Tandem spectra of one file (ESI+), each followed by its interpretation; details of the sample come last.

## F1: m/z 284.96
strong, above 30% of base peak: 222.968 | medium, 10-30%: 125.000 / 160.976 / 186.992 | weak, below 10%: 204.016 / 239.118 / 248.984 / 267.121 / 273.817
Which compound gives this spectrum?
[M+H]+, C6H12Cl3O4P, C(Cl)COP(=O)(OCCCl)OCCCl, Tris(2-chloroethyl) phosphate [level 2]. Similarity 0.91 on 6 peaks. Elutes at 11.3 min.
Annotated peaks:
- 248.984 = C6H12Cl2O4P+ loss of HCl

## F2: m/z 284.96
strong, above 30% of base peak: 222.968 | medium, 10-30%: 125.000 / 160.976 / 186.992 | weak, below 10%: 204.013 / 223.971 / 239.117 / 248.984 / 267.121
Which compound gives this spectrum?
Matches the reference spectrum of Tris(2-chloroethyl) phosphate. Formula C6H12Cl3O4P, ion [M+H]+, structure O=P(OCCCl)(OCCCl)OCCCl. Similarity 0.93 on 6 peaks. Elutes at 11.3 min.
Annotated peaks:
- 248.984 = C6H12Cl2O4P+ loss of HCl

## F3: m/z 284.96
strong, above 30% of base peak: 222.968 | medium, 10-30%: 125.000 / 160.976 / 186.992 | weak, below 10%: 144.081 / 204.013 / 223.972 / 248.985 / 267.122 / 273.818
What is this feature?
[M+H]+ of Tris(2-chloroethyl) phosphate (C6H12Cl3O4P); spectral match. O=P(OCCCl)(OCCCl)OCCCl. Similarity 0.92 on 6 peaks. Elutes at 11.4 min.
Annotated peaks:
- 248.985 = C6H12Cl2O4P+ loss of HCl

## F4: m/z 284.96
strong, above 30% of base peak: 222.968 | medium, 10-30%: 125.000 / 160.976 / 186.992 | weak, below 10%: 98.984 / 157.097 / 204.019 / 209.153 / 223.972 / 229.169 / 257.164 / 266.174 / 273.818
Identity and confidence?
Tris(2-chloroethyl) phosphate, C6H12Cl3O4P, [M+H]+, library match (level 2). SMILES C(CCl)OP(=O)(OCCCl)OCCCl. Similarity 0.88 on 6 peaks. Elutes at 15.2 min.

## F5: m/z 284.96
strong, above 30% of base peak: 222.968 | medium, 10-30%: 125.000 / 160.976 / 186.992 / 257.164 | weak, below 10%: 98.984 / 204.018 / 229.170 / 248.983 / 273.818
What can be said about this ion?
Level 2: Tris(2-chloroethyl) phosphate | C6H12Cl3O4P | [M+H]+ | O=P(OCCCl)(OCCCl)OCCCl. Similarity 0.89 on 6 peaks. Elutes at 15.3 min.
Annotated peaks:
- 248.983 = C6H12Cl2O4P+ loss of HCl

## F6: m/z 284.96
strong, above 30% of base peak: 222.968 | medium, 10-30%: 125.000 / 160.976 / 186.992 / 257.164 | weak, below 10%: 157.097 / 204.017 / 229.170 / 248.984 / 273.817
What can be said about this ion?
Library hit: Tris(2-chloroethyl) phosphate; C6H12Cl3O4P; [M+H]+; O=P(OCCCl)(OCCCl)OCCCl. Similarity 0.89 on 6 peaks. Elutes at 15.4 min.
Annotated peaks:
- 248.984 = C6H12Cl2O4P+ loss of HCl

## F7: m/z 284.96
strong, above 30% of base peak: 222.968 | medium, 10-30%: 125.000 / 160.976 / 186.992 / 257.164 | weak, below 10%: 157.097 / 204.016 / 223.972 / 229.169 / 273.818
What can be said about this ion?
[M+H]+, C6H12Cl3O4P, O=P(OCCCl)(OCCCl)OCCCl, Tris(2-chloroethyl) phosphate [level 2]. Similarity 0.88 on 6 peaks. Elutes at 15.5 min.

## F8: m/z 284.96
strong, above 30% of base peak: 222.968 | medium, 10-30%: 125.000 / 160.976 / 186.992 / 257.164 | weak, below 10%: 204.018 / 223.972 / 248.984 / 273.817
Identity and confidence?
[M+H]+, C6H12Cl3O4P, C(Cl)COP(=O)(OCCCl)OCCCl, Tris(2-chloroethyl) phosphate [level 2]. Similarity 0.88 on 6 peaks. Elutes at 15.9 min.
Annotated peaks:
- 248.984 = C6H12Cl2O4P+ loss of HCl

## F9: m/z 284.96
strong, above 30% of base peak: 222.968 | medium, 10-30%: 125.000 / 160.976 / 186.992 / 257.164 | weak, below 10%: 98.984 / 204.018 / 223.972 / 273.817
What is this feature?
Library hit: Tris(2-chloroethyl) phosphate; C6H12Cl3O4P; [M+H]+; O=P(OCCCl)(OCCCl)OCCCl. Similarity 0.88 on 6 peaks. Elutes at 16.0 min.

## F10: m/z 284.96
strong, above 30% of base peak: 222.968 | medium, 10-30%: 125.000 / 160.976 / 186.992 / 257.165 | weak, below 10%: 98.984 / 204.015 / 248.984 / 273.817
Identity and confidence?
Tris(2-chloroethyl) phosphate, C6H12Cl3O4P, [M+H]+, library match (level 2). SMILES ClCCOP(=O)(OCCCl)OCCCl. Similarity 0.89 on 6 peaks. Elutes at 16.1 min.
Annotated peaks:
- 248.984 = C6H12Cl2O4P+ loss of HCl

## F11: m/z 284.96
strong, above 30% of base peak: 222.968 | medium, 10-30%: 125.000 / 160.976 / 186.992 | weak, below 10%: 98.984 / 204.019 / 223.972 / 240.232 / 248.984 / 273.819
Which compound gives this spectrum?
Putatively Tris(2-chloroethyl) phosphate (C6H12Cl3O4P, [M+H]+): O=P(OCCCl)(OCCCl)OCCCl. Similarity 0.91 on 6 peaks. Elutes at 17.2 min.
Annotated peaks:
- 248.984 = C6H12Cl2O4P+ loss of HCl

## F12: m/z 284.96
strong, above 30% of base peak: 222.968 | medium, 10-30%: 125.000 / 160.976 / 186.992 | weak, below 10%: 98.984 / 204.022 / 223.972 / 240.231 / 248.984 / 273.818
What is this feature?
Neutral formula C6H12Cl3O4P ([M+H]+); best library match Tris(2-chloroethyl) phosphate, SMILES O=P(OCCCl)(OCCCl)OCCCl. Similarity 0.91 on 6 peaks. Elutes at 17.3 min.
Annotated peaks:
- 248.984 = C6H12Cl2O4P+ loss of HCl

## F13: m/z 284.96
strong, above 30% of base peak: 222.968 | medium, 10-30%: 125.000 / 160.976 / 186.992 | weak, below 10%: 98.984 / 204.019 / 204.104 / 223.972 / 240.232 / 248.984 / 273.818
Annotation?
[M+H]+, C6H12Cl3O4P, O=P(OCCCl)(OCCCl)OCCCl, Tris(2-chloroethyl) phosphate [level 2]. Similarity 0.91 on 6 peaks. Elutes at 17.4 min.
Annotated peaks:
- 248.984 = C6H12Cl2O4P+ loss of HCl

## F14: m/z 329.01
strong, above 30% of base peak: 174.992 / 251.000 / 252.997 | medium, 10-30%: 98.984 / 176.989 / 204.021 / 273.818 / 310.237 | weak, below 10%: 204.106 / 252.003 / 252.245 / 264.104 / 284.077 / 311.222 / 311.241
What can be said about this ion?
No annotation. Elutes at 17.5 min.

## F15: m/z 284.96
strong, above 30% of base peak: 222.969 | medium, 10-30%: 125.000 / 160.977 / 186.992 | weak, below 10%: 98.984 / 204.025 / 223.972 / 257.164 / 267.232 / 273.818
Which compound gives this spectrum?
[M+H]+, C6H12Cl3O4P, O=P(OCCCl)(OCCCl)OCCCl, Tris(2-chloroethyl) phosphate [level 2]. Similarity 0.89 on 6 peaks. Elutes at 19.5 min.

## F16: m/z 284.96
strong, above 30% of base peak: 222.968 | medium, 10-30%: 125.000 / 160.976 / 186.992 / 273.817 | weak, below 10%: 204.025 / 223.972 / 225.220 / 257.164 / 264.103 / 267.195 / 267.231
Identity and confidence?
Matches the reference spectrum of Tris(2-chloroethyl) phosphate. Formula C6H12Cl3O4P, ion [M+H]+, structure O(CCCl)P(=O)(OCCCl)OCCCl. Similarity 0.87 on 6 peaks. Elutes at 19.6 min.

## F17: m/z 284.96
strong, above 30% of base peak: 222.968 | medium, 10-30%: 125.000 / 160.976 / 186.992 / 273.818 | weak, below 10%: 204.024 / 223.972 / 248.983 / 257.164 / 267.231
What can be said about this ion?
[M+H]+ of Tris(2-chloroethyl) phosphate (C6H12Cl3O4P); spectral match. O=P(OCCCl)(OCCCl)OCCCl. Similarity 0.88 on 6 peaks. Elutes at 19.7 min.
Annotated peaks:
- 248.983 = C6H12Cl2O4P+ loss of HCl

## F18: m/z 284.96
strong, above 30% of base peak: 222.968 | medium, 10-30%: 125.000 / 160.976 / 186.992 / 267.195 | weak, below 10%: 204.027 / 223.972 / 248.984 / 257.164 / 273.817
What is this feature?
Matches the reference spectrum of Tris(2-chloroethyl) phosphate. Formula C6H12Cl3O4P, ion [M+H]+, structure O=P(OCCCl)(OCCCl)OCCCl. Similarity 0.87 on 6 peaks. Elutes at 20.4 min.
Annotated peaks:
- 248.984 = C6H12Cl2O4P+ loss of HCl

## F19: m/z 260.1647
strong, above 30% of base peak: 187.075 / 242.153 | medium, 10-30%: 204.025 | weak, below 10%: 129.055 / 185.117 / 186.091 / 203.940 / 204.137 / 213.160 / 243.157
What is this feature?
Not annotated. Elutes at 20.4 min.

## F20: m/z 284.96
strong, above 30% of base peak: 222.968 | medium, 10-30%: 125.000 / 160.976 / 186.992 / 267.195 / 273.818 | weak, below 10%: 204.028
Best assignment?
[M+H]+, C6H12Cl3O4P, O=P(OCCCl)(OCCCl)OCCCl, Tris(2-chloroethyl) phosphate [level 2]. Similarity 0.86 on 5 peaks. Elutes at 20.5 min.

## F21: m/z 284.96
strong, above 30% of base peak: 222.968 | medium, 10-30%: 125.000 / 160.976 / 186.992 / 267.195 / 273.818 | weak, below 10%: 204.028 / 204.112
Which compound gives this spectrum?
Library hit: Tris(2-chloroethyl) phosphate; C6H12Cl3O4P; [M+H]+; O=P(OCCCl)(OCCCl)OCCCl. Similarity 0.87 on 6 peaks. Elutes at 20.6 min.

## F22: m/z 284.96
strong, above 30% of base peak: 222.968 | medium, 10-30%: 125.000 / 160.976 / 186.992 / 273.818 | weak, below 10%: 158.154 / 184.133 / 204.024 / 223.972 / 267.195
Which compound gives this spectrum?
[M+H]+ of Tris(2-chloroethyl) phosphate (C6H12Cl3O4P); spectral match. O=P(OCCCl)(OCCCl)OCCCl. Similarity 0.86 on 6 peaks. Elutes at 21.1 min.

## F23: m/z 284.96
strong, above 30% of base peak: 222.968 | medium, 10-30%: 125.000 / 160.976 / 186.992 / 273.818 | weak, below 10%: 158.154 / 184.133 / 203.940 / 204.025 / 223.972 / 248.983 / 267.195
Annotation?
C6H12Cl3O4P, seen as [M+H]+. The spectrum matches Tris(2-chloroethyl) phosphate, O=P(OCCCl)(OCCCl)OCCCl (MSI level 2). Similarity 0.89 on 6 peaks. Elutes at 21.2 min.
Annotated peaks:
- 248.983 = C6H12Cl2O4P+ loss of HCl

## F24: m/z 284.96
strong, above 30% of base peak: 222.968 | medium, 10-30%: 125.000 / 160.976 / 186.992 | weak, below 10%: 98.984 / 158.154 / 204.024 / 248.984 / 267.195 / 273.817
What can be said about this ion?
Putatively Tris(2-chloroethyl) phosphate (C6H12Cl3O4P, [M+H]+): O=P(OCCCl)(OCCCl)OCCCl. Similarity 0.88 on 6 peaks. Elutes at 21.3 min.
Annotated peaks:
- 248.984 = C6H12Cl2O4P+ loss of HCl

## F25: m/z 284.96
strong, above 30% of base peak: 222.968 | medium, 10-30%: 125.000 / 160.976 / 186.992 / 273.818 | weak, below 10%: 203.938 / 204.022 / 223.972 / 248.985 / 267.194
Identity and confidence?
[M+H]+ of Tris(2-chloroethyl) phosphate (C6H12Cl3O4P); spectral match. O=P(OCCCl)(OCCCl)OCCCl. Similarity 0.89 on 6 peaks. Elutes at 21.4 min.
Annotated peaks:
- 248.985 = C6H12Cl2O4P+ loss of HCl

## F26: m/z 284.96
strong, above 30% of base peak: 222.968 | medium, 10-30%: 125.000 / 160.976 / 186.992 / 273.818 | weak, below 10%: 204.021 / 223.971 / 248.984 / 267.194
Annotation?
Putatively Tris(2-chloroethyl) phosphate (C6H12Cl3O4P, [M+H]+): O=P(OCCCl)(OCCCl)OCCCl. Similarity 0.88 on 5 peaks. Elutes at 21.4 min.
Annotated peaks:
- 248.984 = C6H12Cl2O4P+ loss of HCl

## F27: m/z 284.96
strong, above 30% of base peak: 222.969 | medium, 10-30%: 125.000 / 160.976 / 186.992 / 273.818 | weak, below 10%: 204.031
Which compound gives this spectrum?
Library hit: Tris(2-chloroethyl) phosphate; C6H12Cl3O4P; [M+H]+; O=P(OCCCl)(OCCCl)OCCCl. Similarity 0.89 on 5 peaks. Elutes at 22.6 min.

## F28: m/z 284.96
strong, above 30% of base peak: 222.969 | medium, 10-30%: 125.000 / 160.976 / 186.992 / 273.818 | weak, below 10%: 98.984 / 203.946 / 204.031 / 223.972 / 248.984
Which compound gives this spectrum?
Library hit: Tris(2-chloroethyl) phosphate; C6H12Cl3O4P; [M+H]+; O=P(OCCCl)(OCCCl)OCCCl. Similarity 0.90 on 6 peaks. Elutes at 22.6 min.
Annotated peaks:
- 248.984 = C6H12Cl2O4P+ loss of HCl

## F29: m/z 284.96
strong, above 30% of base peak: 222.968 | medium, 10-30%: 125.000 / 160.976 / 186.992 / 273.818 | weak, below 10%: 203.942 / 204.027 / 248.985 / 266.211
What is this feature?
Neutral formula C6H12Cl3O4P ([M+H]+); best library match Tris(2-chloroethyl) phosphate, SMILES O=P(OCCCl)(OCCCl)OCCCl. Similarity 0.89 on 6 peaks. Elutes at 22.7 min.
Annotated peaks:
- 248.985 = C6H12Cl2O4P+ loss of HCl

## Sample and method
Study organism: Bacteria
MS platform: LTQ Orbitrap
Run details: strain: isolate KP137; material: fermentation extract (cells and resin, ethyl acetate); method: LTQ Orbitrap positive mode; medium: ISP-2 broth with sea salt
Data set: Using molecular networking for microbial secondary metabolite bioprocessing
